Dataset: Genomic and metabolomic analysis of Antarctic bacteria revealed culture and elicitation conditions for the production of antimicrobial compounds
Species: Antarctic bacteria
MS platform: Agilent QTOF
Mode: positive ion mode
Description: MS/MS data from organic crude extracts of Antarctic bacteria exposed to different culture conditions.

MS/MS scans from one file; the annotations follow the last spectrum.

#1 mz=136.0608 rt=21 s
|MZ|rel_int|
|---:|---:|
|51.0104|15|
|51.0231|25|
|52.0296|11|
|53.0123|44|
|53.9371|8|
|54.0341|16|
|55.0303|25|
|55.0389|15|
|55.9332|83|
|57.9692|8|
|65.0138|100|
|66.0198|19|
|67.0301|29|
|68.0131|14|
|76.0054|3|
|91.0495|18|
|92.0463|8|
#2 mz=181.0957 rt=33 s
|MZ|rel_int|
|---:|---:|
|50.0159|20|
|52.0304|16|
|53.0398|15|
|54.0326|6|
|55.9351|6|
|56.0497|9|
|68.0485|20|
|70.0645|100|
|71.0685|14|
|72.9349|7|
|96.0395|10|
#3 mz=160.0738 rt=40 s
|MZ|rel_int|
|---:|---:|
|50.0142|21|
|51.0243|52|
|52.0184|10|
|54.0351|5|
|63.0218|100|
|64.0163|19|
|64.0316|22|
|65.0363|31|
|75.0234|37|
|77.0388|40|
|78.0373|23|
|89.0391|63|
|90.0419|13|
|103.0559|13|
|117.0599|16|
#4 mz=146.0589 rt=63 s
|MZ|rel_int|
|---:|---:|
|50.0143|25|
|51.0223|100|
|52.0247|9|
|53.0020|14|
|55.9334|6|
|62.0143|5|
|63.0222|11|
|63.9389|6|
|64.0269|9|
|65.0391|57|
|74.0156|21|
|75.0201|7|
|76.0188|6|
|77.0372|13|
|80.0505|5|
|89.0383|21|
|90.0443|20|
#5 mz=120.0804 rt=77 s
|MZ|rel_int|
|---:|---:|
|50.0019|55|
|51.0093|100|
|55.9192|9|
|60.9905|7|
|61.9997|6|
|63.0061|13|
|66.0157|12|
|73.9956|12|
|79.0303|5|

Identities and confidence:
1 (136.0608): The ion is C5H6N5+.
Peaks:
67.0301 C3H3N2+
65.0138 C3HN2+
55.0303 C2H3N2+
54.0341 C3H4N+
53.0123 C2HN2+
2 (181.0957): The ion is C9H13N2O2+.
Peaks:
70.0645 C4H8N+
68.0485 C4H6N+
56.0497 C3H6N+
54.0326 C3H4N+
53.0398 C4H5+
3 (160.0738): Ion C10H10NO+, likely [M+H]+ of C10H9NO; structure open.
Peaks:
89.0391 C7H5+
77.0388 C6H5+
64.0163 C4H2N+
63.0218 C5H3+
54.0351 C3H4N+
52.0184 C3H2N+
51.0243 C4H3+
4 (146.0589): The ion is C9H8NO+.
Peaks:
89.0383 C7H5+
80.0505 C5H6N+
77.0372 C6H5+
65.0391 C5H5+
63.0222 C5H3+
53.0020 C3HO+
51.0223 C4H3+
5 (120.0804): The ion is C8H10N+.
Peaks:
50.0019 C3N+
